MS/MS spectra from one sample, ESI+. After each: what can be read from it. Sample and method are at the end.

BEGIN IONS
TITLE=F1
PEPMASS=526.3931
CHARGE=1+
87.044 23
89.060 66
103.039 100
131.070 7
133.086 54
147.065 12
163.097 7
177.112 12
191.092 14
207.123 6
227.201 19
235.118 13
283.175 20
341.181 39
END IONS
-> Likely formula C26H52O9 ([M+NH4]+, ion C26H56NO9+). Class: Carboxylic acids and derivatives. Confidence 0.97. Retention time: 322 s.
Candidates for C26H52O9 [M+NH4]+, with the chance of each: CCCCCCCCCCCCOC(=O)COCCOCCOCCOCCOCCOCCO (in silico): 0.12; not listed: 0.88
Annotated peaks: 87.044 C4H7O2+; 89.060 C4H9O2+; 103.039 C4H7O3+; 131.070 C6H11O3+; 133.086 C6H13O3+; 147.065 C6H11O4+; 163.097 C7H15O4+; 177.112 C8H17O4+; 191.092 C8H15O5+; 207.123 C9H19O5+; 227.201 C14H27O2+; 235.118 C10H19O6+; 283.175 C12H27O7+; 341.181 C14H29O9+

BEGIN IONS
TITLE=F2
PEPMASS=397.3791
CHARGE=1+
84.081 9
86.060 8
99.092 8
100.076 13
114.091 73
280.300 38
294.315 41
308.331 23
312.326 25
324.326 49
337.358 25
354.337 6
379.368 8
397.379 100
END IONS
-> Composition C24H49N2O2+; not identified further. Confidence 0.99. Retention time: 333 s.
Annotated peaks: 84.081 C5H10N+; 86.060 C4H8NO+; 99.092 C5H11N2+; 100.076 C5H10NO+; 114.091 C6H12NO+; 280.300 C19H38N+; 294.315 C20H40N+; 308.331 C21H42N+ (loss of C3H7NO2); 312.326 C20H42NO+ (loss of C4H7NO); 324.326 C21H42NO+ (loss of C3H7NO); 337.358 C22H45N2+ (loss of C2H4O2); 354.337 C22H44NO2+ (loss of C2H5N); 379.368 C24H47N2O+ (loss of H2O); 397.379 C24H49N2O2+ (precursor)

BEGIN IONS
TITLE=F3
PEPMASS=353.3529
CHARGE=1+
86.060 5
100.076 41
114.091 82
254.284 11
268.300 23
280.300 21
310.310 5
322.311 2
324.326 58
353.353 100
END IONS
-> Likely formula C22H44N2O ([M+H]+, ion C22H45N2O+). Confidence 0.76. Retention time: 318 s.
Annotated peaks: 86.060 C4H8NO+; 100.076 C5H10NO+; 114.091 C6H12NO+; 254.284 C17H36N+ (loss of C5H9NO); 268.300 C18H38N+ (loss of C4H7NO); 280.300 C19H38N+ (loss of C3H7NO); 310.310 C20H40NO+ (loss of C2H5N); 324.326 C21H42NO+ (loss of CH3N); 353.353 C22H45N2O+ (precursor)

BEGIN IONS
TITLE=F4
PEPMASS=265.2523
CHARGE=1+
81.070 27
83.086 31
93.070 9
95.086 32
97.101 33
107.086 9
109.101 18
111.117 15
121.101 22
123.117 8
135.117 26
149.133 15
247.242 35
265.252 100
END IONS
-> Composition C18H33O+; not identified further. Class: Fatty Acyls. Confidence 1.00. Retention time: 341 s.
Annotated peaks: 81.070 C6H9+; 83.086 C6H11+; 93.070 C7H9+; 95.086 C7H11+; 97.101 C7H13+; 107.086 C8H11+; 109.101 C8H13+; 111.117 C8H15+; 121.101 C9H13+; 123.117 C9H15+; 135.117 C10H15+; 149.133 C11H17+; 247.242 C18H31+ (loss of H2O); 265.252 C18H33O+ (precursor)

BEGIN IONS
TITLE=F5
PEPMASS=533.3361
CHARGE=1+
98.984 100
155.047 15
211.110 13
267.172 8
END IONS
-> Composition C24H55O8P2+; not identified further. Class: Organic phosphoric acids and derivatives. Confidence 0.99. Retention time: 310 s.
Candidates for C12H27O4P [2M+H]+, with the chance of each: Tributyl phosphate, CCCCOP(=O)(OCCCC)OCCCC: 0.30; Triisobutyl phosphate, CC(C)COP(=O)(OCC(C)C)OCC(C)C: 0.09; not listed: 0.61
Annotated peaks: 98.984 H4O4P+; 155.047 C4H12O4P+; 211.110 C8H20O4P+; 267.172 C12H28O4P+

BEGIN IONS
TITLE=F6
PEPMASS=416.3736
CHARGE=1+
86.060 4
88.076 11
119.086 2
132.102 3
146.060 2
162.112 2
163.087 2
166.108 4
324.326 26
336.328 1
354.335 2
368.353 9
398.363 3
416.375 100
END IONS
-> Ion formula probably C24H50NO4+. Confidence 0.90. Retention time: 317 s.
Annotated peaks: 86.060 C4H8NO+; 88.076 C4H10NO+; 119.086 C9H11+; 132.102 C6H14NO2+; 162.112 C7H16NO3+; 166.108 C6H16NO4+; 324.326 C21H42NO+ (loss of C3H8O3); 336.328 C22H42NO+ (loss of C2H8O3); 354.335 C22H44NO2+ (loss of C2H6O2); 368.353 C23H46NO2+ (loss of CH4O2); 398.363 C24H48NO3+ (loss of H2O); 416.375 C24H50NO4+ (precursor)

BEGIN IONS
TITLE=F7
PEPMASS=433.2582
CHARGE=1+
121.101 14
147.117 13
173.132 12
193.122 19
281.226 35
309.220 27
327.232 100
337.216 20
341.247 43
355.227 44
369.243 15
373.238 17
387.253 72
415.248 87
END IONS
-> Composition C25H37O6+; not identified further. Confidence 0.99. Retention time: 309 s.
Annotated peaks: 121.101 C9H13+; 147.117 C11H15+; 173.132 C13H17+; 193.122 C12H17O2+; 281.226 C21H29+; 309.220 C22H29O+; 327.232 C22H31O2+; 337.216 C23H29O2+ (loss of C2H8O4); 341.247 C23H33O2+ (loss of C2H4O4); 355.227 C23H31O3+ (loss of C2H6O3); 369.243 C24H33O3+ (loss of CH2O2 + H2O); 373.238 C23H33O4+ (loss of C2H4O2); 387.253 C24H35O4+ (loss of CH2O2); 415.248 C25H35O5+ (loss of H2O)

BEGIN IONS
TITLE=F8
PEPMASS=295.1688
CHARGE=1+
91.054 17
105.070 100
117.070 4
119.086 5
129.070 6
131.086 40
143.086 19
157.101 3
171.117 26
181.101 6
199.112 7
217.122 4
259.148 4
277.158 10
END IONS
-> Composition C20H23O2+; not identified further. Confidence 1.00. Retention time: 317 s.
Annotated peaks: 91.054 C7H7+; 105.070 C8H9+; 117.070 C9H9+; 119.086 C9H11+; 129.070 C10H9+; 131.086 C10H11+; 143.086 C11H11+; 171.117 C13H15+; 181.101 C14H13+; 199.112 C14H15O+ (loss of C6H8O); 217.122 C14H17O2+ (loss of C6H6); 259.148 C20H19+ (loss of 2 H2O); 277.158 C20H21O+ (loss of H2O)

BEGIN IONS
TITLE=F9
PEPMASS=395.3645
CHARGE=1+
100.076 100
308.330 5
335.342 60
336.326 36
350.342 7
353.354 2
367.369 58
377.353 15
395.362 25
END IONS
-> Composition C24H47N2O2+; not identified further. Confidence 0.98. Retention time: 342 s.
Annotated peaks: 100.076 C5H10NO+; 308.330 C21H42N+ (loss of C3H5NO2); 335.342 C22H43N2+ (loss of C2H4O2); 336.326 C22H42NO+ (loss of C2H5NO); 350.342 C23H44NO+ (loss of CH3NO); 367.369 C23H47N2O+ (loss of CO); 377.353 C24H45N2O+ (loss of H2O); 395.362 C24H47N2O2+ (precursor)

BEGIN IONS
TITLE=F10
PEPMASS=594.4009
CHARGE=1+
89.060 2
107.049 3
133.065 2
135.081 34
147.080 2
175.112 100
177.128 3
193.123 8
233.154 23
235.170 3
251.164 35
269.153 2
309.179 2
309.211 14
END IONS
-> Likely formula C33H52O8 ([M+NH4]+, ion C33H56NO8+). Class: Benzene and substituted derivatives. Confidence 0.92. Retention time: 316 s.
Annotated peaks: 135.081 C9H11O+; 175.112 C12H15O+; 193.123 C12H17O2+; 233.154 C15H21O2+; 251.164 C15H23O3+; 309.211 C21H27NO+•

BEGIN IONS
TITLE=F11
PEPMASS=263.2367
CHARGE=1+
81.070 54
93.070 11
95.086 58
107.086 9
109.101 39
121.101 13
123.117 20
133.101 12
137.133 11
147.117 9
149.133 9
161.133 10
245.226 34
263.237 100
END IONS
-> Composition C18H31O+; not identified further. Class: Fatty Acyls. Confidence 1.00. Retention time: 332 s.
Annotated peaks: 81.070 C6H9+; 93.070 C7H9+; 95.086 C7H11+; 107.086 C8H11+; 109.101 C8H13+; 121.101 C9H13+; 123.117 C9H15+; 133.101 C10H13+; 137.133 C10H17+; 147.117 C11H15+; 149.133 C11H17+; 161.133 C12H17+; 245.226 C18H29+ (loss of H2O); 263.237 C18H31O+ (precursor)

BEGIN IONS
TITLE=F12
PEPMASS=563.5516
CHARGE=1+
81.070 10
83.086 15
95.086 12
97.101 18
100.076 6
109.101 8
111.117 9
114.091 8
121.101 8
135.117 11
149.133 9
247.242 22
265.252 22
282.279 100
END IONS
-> Composition C36H71N2O2+; not identified further. Class: Fatty Acyls. Confidence 1.00. Retention time: 342 s.
Annotated peaks: 81.070 C6H9+; 83.086 C6H11+; 95.086 C7H11+; 97.101 C7H13+; 100.076 C5H10NO+; 109.101 C8H13+; 111.117 C8H15+; 114.091 C6H12NO+; 121.101 C9H13+; 135.117 C10H15+; 149.133 C11H17+; 247.242 C18H31+; 265.252 C18H33O+; 282.279 C18H36NO+

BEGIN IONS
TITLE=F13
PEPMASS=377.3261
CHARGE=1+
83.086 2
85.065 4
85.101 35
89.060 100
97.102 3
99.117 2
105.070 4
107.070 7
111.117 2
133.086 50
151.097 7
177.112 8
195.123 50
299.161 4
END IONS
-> Composition C21H45O5+; not identified further. Class: Organooxygen compounds. Confidence 1.00. Retention time: 332 s.
Annotated peaks: 85.101 C6H13+; 107.070 C4H11O3+; 151.097 C6H15O4+; 195.123 C8H19O5+

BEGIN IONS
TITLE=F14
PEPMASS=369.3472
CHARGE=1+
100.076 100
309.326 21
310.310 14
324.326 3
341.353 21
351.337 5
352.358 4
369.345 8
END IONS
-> Ion C22H45N2O2+; neutral C22H44N2O2, RDBE 2; structure open. Retention time: 341 s.
Annotated peaks: 100.076 C5H10NO+; 309.326 C20H41N2+ (loss of C2H4O2); 310.310 C20H40NO+ (loss of C2H5NO); 341.353 C21H45N2O+ (loss of CO); 351.337 C22H43N2O+ (loss of H2O); 369.345 C22H45N2O2+ (precursor)

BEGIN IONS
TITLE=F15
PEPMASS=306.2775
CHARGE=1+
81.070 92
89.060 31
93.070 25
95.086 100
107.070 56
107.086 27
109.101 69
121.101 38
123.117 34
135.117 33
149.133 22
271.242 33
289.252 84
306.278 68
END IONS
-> Composition C20H36NO+; not identified further. Confidence 0.99. Retention time: 337 s.
Annotated peaks: 81.070 C6H9+; 93.070 C7H9+; 95.086 C7H11+; 107.086 C8H11+; 109.101 C8H13+; 121.101 C9H13+; 123.117 C9H15+; 135.117 C10H15+; 149.133 C11H17+; 271.242 C20H31+ (loss of H2O + NH3); 289.252 C20H33O+ (loss of NH3); 306.278 C20H36NO+ (precursor)

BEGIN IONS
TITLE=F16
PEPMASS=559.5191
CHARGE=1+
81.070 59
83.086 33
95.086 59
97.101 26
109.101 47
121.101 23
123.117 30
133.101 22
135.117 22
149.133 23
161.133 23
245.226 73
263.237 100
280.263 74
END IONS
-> Composition C36H67N2O2+; not identified further. Confidence 0.97. Retention time: 334 s.
Annotated peaks: 81.070 C6H9+; 83.086 C6H11+; 95.086 C7H11+; 97.101 C7H13+; 109.101 C8H13+; 121.101 C9H13+; 123.117 C9H15+; 133.101 C10H13+; 135.117 C10H15+; 149.133 C11H17+; 161.133 C12H17+; 245.226 C18H29+; 263.237 C18H31O+; 280.263 C18H34NO+

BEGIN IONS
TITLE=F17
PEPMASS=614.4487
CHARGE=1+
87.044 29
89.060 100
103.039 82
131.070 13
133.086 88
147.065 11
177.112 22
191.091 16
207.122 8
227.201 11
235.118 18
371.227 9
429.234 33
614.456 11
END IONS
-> Likely formula C30H60O11 ([M+NH4]+, ion C30H64NO11+). Class: Carboxylic acids and derivatives. Confidence 0.94. Retention time: 321 s.
Candidates for C30H60O11 [M+NH4]+, with the chance of each: CCCCCCCCCCCCOCCOCCOCCOCCOCCOCCOCCOCCOCC(=O)O: 0.10; CCCCCCCCOCCOCCOCCOCCOCCOCCOCCOCCOCC(=O)OC(C)(C)C: 0.08; not listed: 0.82
Annotated peaks: 87.044 C4H7O2+; 89.060 C4H9O2+; 103.039 C4H7O3+; 131.070 C6H11O3+; 133.086 C6H13O3+; 147.065 C6H11O4+; 177.112 C8H17O4+; 191.091 C8H15O5+; 207.122 C9H19O5+; 227.201 C14H27O2+; 235.118 C10H19O6+; 371.227 C16H35O9+; 429.234 C18H37O11+

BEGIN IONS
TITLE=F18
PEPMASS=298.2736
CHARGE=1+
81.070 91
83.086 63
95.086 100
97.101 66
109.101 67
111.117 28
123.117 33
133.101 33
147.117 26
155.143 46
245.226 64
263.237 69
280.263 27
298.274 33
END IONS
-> Composition C18H36NO2+; not identified further. Class: Fatty Acyls. Confidence 1.00. Retention time: 320 s.
Annotated peaks: 81.070 C6H9+; 83.086 C6H11+; 95.086 C7H11+; 97.101 C7H13+; 109.101 C8H13+; 111.117 C8H15+; 123.117 C9H15+; 133.101 C10H13+; 147.117 C11H15+; 155.143 C10H19O+; 245.226 C18H29+ (loss of 2 H2O + NH3); 263.237 C18H31O+ (loss of H2O + NH3); 280.263 C18H34NO+ (loss of H2O); 298.274 C18H36NO2+ (precursor)

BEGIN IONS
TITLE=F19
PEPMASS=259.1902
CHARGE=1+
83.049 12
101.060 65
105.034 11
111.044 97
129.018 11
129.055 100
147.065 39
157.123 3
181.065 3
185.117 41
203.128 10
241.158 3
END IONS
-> C14H26O4, seen as [M+H]+. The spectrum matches dibutyladipate, C(=O)(CCCCC(=O)OCCCC)OCCCC (MSI level 2). Class: Lipids and lipid-like molecules / Fatty Acyls. Retention time: 320 s.
Annotated peaks: 83.049 C5H7O+; 101.060 C5H9O2+ (*C(=O)OCCCC); 105.034 C7H5O+; 111.044 C6H7O2+; 129.055 C6H9O3+; 147.065 C6H11O4+; 157.123 C9H17O2+ (*CCCCC(=O)OCCCC); 185.117 C10H17O3+ (*C(=O)CCCCC(=O)OCCCC); 203.128 C10H19O4+ (*OC(=O)CCCCC(=O)OCCCC)

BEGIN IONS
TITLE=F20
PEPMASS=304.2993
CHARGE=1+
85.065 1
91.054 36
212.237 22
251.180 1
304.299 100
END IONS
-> Composition C21H38N+; not identified further. Class: Benzene and substituted derivatives. Confidence 1.00. Retention time: 310 s.
Annotated peaks: 91.054 C7H7+; 212.237 C14H30N+ (loss of C7H8); 304.299 C21H38N+ (precursor)

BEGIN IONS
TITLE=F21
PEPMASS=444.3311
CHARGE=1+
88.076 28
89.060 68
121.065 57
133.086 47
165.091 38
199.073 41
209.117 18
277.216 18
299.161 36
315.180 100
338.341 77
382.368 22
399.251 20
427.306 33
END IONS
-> Composition C24H46NO6+; not identified further. Class: Benzene and substituted derivatives. Confidence 1.00. Retention time: 316 s.
Annotated peaks: 121.065 C8H9O+; 165.091 C10H13O2+; 209.117 C12H17O3+; 315.180 C16H27O6+; 338.341 C22H44NO+; 427.306 C24H43O6+ (loss of NH3)

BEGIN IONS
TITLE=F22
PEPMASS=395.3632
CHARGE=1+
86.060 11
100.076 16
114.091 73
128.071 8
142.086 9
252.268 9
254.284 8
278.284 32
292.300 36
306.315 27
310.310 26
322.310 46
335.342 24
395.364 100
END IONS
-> Composition C24H47N2O2+; not identified further. Confidence 0.97. Retention time: 321 s.
Annotated peaks: 86.060 C4H8NO+; 100.076 C5H10NO+; 114.091 C6H12NO+; 128.071 C6H10NO2+; 142.086 C7H12NO2+; 252.268 C17H34N+; 254.284 C17H36N+; 278.284 C19H36N+; 292.300 C20H38N+; 306.315 C21H40N+ (loss of C3H7NO2); 310.310 C20H40NO+ (loss of C4H7NO); 322.310 C21H40NO+ (loss of C3H7NO); 335.342 C22H43N2+ (loss of C2H4O2); 395.364 C24H47N2O2+ (precursor)

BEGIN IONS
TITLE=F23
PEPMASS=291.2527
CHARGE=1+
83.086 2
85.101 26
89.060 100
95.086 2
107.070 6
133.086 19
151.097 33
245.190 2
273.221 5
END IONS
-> Likely formula C16H34O4 ([M+H]+, ion C16H35O4+). Class: Organooxygen compounds. Confidence 0.99. Retention time: 314 s.
Candidates for C16H34O4 [M+H]+, with the chance of each: 2-[2-(2-decoxyethoxy)ethoxy]ethanol, CCCCCCCCCCOCCOCCOCCO: 0.30; 2-[2-[2-(8-methylnonoxy)ethoxy]ethoxy]ethanol, CC(C)CCCCCCCOCCOCCOCCO: 0.16; 2-[2-[2-(7-methylnonoxy)ethoxy]ethoxy]ethanol, CCC(C)CCCCCCOCCOCCOCCO: 0.06; 2-[2-[2-(3-methylnonoxy)ethoxy]ethoxy]ethanol, CCCCCCC(C)CCOCCOCCOCCO: 0.06; not listed: 0.42
Annotated peaks: 85.101 C6H13+; 107.070 C4H11O3+; 151.097 C6H15O4+

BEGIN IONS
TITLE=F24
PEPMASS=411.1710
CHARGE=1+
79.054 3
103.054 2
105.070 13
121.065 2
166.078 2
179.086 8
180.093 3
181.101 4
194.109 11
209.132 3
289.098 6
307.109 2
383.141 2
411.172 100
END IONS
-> Likely formula C24H27O4P ([M+H]+, ion C24H28O4P+). Class: Organic phosphoric acids and derivatives. Confidence 1.00. Retention time: 340 s.
Annotated peaks: 79.054 C6H7+; 103.054 C8H7+; 105.070 C8H9+; 121.065 C8H9O+; 166.078 C13H10+•; 179.086 C14H11+; 180.093 C14H12+•; 181.101 C14H13+; 194.109 C15H14+•; 209.132 C16H17+; 289.098 C16H18O3P+; 307.109 C16H20O4P+; 383.141 C22H24O4P+ (loss of C2H4); 411.172 C24H28O4P+ (precursor)

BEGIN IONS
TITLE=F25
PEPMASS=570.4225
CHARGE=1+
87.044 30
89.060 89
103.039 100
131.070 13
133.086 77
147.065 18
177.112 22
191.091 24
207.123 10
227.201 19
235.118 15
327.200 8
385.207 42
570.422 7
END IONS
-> Likely formula C28H56O10 ([M+NH4]+, ion C28H60NO10+). Class: Carboxylic acids and derivatives. Confidence 0.95. Retention time: 321 s.
Candidates for C28H56O10 [M+NH4]+, with the chance of each: CCCCCCCCCCCCOC(=O)COCCOCCOCCOCCOCCOCCOCCO (in silico): 0.12; CCCCCCCCCCCCOCCOCCOCCOCCOCCOCCOCCOCC(=O)O: 0.05; not listed: 0.83
Annotated peaks: 87.044 C4H7O2+; 89.060 C4H9O2+; 103.039 C4H7O3+; 131.070 C6H11O3+; 133.086 C6H13O3+; 147.065 C6H11O4+; 177.112 C8H17O4+; 191.091 C8H15O5+; 207.123 C9H19O5+; 227.201 C14H27O2+; 235.118 C10H19O6+; 327.200 C14H31O8+; 385.207 C16H33O10+; 570.422 C28H60NO10+ (precursor)

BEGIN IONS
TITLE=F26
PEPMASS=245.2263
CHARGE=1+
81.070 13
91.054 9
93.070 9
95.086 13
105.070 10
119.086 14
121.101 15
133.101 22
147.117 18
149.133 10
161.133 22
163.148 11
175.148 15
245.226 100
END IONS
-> Composition C18H29+; not identified further. Confidence 1.00. Retention time: 333 s.
Annotated peaks: 81.070 C6H9+; 91.054 C7H7+; 93.070 C7H9+; 95.086 C7H11+; 105.070 C8H9+; 119.086 C9H11+; 121.101 C9H13+; 133.101 C10H13+; 147.117 C11H15+ (loss of C7H14); 149.133 C11H17+ (loss of C7H12); 161.133 C12H17+ (loss of C6H12); 163.148 C12H19+ (loss of C6H10); 175.148 C13H19+ (loss of C5H10); 245.226 C18H29+ (precursor)

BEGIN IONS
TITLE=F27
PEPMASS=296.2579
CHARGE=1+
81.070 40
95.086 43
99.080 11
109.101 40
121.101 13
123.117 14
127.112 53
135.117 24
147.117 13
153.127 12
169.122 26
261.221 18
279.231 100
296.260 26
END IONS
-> Composition C18H34NO2+; not identified further. Confidence 0.99. Retention time: 309 s.
Annotated peaks: 81.070 C6H9+; 95.086 C7H11+; 99.080 C6H11O+; 109.101 C8H13+; 121.101 C9H13+; 123.117 C9H15+; 127.112 C8H15O+; 135.117 C10H15+; 147.117 C11H15+; 153.127 C10H17O+; 169.122 C10H17O2+; 261.221 C18H29O+ (loss of H2O + NH3); 279.231 C18H31O2+ (loss of NH3); 296.260 C18H34NO2+ (precursor)

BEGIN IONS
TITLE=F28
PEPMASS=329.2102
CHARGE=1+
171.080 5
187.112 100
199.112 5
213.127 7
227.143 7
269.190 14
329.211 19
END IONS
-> Likely formula C21H28O3 ([M+H]+, ion C21H29O3+). Class: Prenol lipids. Confidence 0.99. Retention time: 328 s.
Candidates for C21H28O3 [M+H]+, with the chance of each: methyl 7-oxodehydroabietate, COC(=O)C1(C)CCCC2(C)c3ccc(C(C)C)cc3C(=O)CC12: 0.49; COC(=O)C1(C)CCCC2(C)c3cc(O)c(C(C)C)cc3C=CC12: 0.14; C=C(C)c1cc(O)cc2c1CCC1C(C)(C(=O)OC)CCCC21C: 0.06; not listed: 0.31
Annotated peaks: 171.080 C12H11O+; 187.112 C13H15O+; 199.112 C14H15O+; 213.127 C15H17O+; 227.143 C16H19O+; 269.190 C19H25O+ (loss of C2H4O2); 329.211 C21H29O3+ (precursor)

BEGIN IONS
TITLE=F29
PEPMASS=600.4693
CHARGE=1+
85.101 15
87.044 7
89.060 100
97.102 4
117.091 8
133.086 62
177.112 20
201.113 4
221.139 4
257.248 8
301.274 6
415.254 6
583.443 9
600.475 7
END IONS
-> Likely formula C30H62O10 ([M+NH4]+, ion C30H66NO10+). Class: Organooxygen compounds. Confidence 0.96. Retention time: 329 s.
Candidates for C30H62O10 [M+NH4]+, with the chance of each: CCCCCCCCCCOCC(C)OCC(C)OCCOCCOCCOCCOCCOCCOCCO: 0.51; Polidocanol, CCCCCCCCCCCCOCCOCCOCCOCCOCCOCCOCCOCCOCCO: 0.03; not listed: 0.46
Annotated peaks: 85.101 C6H13+; 87.044 C4H7O2+; 89.060 C4H9O2+; 97.102 C7H13+; 117.091 C6H13O2+; 133.086 C6H13O3+; 177.112 C8H17O4+; 257.248 C16H33O2+; 301.274 C18H37O3+; 415.254 C18H39O10+; 583.443 C30H63O10+ (loss of NH3); 600.475 C30H66NO10+ (precursor)

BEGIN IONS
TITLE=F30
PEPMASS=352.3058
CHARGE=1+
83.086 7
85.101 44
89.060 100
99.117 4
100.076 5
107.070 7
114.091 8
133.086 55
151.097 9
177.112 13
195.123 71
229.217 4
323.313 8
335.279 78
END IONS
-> Likely formula C18H38O5 ([M+NH4]+, ion C18H42NO5+). Class: Organooxygen compounds. Confidence 0.99. Retention time: 307 s.
Candidates for C18H38O5 [M+NH4]+, with the chance of each: 2-[2-[2-(2-decoxyethoxy)ethoxy]ethoxy]ethanol, CCCCCCCCCCOCCOCCOCCOCCO: 0.37; 2-[2-[2-[2-(8-methylnonoxy)ethoxy]ethoxy]ethoxy]ethanol, CC(C)CCCCCCCOCCOCCOCCOCCO: 0.05; not listed: 0.58
Annotated peaks: 83.086 C6H11+; 85.101 C6H13+; 99.117 C7H15+; 107.070 C4H11O3+; 151.097 C6H15O4+; 195.123 C8H19O5+; 335.279 C18H39O5+ (loss of NH3)

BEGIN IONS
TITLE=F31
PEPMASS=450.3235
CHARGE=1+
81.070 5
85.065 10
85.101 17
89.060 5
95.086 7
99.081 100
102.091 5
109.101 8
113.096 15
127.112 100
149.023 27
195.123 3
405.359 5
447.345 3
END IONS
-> Composition C26H44NO5+; not identified further. Confidence 0.98. Retention time: 339 s.
Annotated peaks: 81.070 C6H9+; 85.065 C5H9O+; 85.101 C6H13+; 95.086 C7H11+; 99.081 C6H11O+; 102.091 C5H12NO+; 109.101 C8H13+; 113.096 C7H13O+; 127.112 C8H15O+; 149.023 C8H5O3+

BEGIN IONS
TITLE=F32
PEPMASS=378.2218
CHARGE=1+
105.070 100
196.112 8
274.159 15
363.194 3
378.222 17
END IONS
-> Likely formula C28H27N ([M+H]+, ion C28H28N+). Class: Benzene and substituted derivatives. Confidence 0.98. Retention time: 343 s.
Candidates for C28H27N [M+H]+, with the chance of each: 4-(1-phenylethyl)-N-[4-(1-phenylethyl)phenyl]aniline, CC(c1ccccc1)c1ccc(Nc2ccc(C(C)c3ccccc3)cc2)cc1: 0.30; 2-(1-phenylethyl)-N-[2-(1-phenylethyl)phenyl]aniline, CC(c1ccccc1)c1ccccc1Nc1ccccc1C(C)c1ccccc1: 0.11; 3-(1-phenylethyl)-N-[3-(1-phenylethyl)phenyl]aniline, CC(c1ccccc1)c1cccc(Nc2cccc(C(C)c3ccccc3)c2)c1: 0.06; not listed: 0.53
Annotated peaks: 105.070 C8H9+; 196.112 C14H14N+; 274.159 C20H20N+; 378.222 C28H28N+ (precursor)

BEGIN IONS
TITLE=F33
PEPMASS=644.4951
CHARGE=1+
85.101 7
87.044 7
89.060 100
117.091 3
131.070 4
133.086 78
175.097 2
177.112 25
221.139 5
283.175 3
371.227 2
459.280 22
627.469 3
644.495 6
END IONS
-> Level 3: related to the [M+NH4]+ ion of Polidocanol, CCCCCCCCCCCCOCCOCCOCCOCCOCCOCCOCCOCCOCCO, with +C2H4O (+44.0262 Da). Likely C32H66O11, observed as [M+NH4]+. Treat the relationship as a lead only. Retention time: 319 s.
Annotated peaks: 85.101 C6H13+; 87.044 C4H7O2+; 89.060 C4H9O2+; 117.091 C6H13O2+; 131.070 C6H11O3+; 133.086 C6H13O3+; 175.097 C8H15O4+; 177.112 C8H17O4+; 221.139 C10H21O5+; 283.175 C12H27O7+; 371.227 C16H35O9+; 459.280 C20H43O11+; 627.469 C32H67O11+ (loss of NH3); 644.495 C32H70NO11+ (precursor)

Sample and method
Sample origin: Amycolatopsis
MS platform: Q-Exactive
Study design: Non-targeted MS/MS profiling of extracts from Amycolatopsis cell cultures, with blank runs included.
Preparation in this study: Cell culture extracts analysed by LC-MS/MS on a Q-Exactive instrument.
Sample: material: cell culture extract; method: Q-Exactive LC-MS/MS
Data set: Amycolatopsis Extracts
